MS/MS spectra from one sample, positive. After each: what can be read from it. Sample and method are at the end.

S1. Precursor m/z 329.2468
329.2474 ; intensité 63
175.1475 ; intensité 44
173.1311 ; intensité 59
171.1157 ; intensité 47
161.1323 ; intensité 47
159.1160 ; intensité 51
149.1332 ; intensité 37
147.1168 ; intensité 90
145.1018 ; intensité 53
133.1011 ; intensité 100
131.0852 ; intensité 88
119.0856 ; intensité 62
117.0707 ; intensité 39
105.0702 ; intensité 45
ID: Composition C22H33O2+; not identified further. Observed at 8.5 min.
Annotated peaks: 105.0702: C8H9+; 117.0707: C9H9+; 119.0856: C9H11+; 131.0852: C10H11+; 133.1011: C10H13+; 145.1018: C11H13+; 147.1168: C11H15+; 149.1332: C11H17+; 161.1323: C12H17+; 175.1475: C13H19+; 329.2474: precursor

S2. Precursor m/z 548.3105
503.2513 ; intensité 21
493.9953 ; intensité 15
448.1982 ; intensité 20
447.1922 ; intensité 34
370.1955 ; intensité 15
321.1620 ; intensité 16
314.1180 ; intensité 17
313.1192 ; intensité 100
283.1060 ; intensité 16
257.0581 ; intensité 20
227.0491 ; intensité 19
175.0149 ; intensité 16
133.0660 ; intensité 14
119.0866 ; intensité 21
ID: Unknown. Observed at 8.7 min.

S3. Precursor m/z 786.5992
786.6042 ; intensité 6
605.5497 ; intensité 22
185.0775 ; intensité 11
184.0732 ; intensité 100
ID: Lipid: PC 36:2 (C44H84NO8P, [M+H]+). Observed at 11.7 min.
Annotated peaks: 184.0732: C5H15NO4P+; 605.5497: C39H73O4+; 786.6042: precursor

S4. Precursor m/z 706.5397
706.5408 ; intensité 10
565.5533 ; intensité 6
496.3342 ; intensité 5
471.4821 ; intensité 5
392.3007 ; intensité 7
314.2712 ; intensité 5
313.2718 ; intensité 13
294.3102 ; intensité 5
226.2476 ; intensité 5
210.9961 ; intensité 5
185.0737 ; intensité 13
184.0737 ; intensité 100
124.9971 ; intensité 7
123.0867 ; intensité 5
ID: Lipid: PC 30:0 (C38H76NO8P, [M+H]+). Only the total of carbons and double bonds is known. Observed at 11.8 min.
Annotated peaks: 184.0737: C5H15NO4P+; 314.2712: C18H36NO3+; 565.5533: C37H73O3+; 706.5408: precursor

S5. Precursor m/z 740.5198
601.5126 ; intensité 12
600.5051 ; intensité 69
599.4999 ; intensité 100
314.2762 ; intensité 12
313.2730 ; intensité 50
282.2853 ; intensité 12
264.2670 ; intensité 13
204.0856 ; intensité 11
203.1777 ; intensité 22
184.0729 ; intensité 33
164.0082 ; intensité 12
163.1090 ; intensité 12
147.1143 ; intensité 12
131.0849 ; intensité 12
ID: Composition C41H75NO8P+; not identified further. Class: Glycerophospholipids. Observed at 11.9 min.
Annotated peaks: 131.0849: C10H11+; 184.0729: C5H15NO4P+; 313.2730: C19H37O3+

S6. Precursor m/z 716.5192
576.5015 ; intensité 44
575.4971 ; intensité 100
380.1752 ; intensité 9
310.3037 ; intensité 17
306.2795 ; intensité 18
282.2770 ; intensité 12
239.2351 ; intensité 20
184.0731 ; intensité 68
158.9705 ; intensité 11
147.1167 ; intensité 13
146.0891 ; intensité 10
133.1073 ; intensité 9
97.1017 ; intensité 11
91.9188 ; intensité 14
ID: Composition C39H75NO8P+; not identified further. Class: Glycerophospholipids. Observed at 11.9 min.
Annotated peaks: 97.1017: C7H13+; 147.1167: C11H15+; 184.0731: C5H15NO4P+; 306.2795: C20H36NO+

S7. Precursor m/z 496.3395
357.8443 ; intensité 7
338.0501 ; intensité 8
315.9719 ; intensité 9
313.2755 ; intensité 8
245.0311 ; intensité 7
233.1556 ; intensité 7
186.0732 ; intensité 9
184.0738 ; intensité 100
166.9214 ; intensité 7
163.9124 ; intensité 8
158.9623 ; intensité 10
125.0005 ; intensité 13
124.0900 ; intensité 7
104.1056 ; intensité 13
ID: Composition C24H51NO7P+; not identified further. Class: Glycerophospholipids. Observed at 16.4 min.
Annotated peaks: 125.0005: C2H6O4P+; 184.0738: C5H15NO4P+; 233.1556: C15H21O2+; 313.2755: C19H37O3+

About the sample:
Organism or sample type: Homo sapiens
MS platform: maXis
Study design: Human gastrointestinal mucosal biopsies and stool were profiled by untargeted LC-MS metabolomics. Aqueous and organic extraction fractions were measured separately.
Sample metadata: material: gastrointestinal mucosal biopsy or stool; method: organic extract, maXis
Project: Human dataset
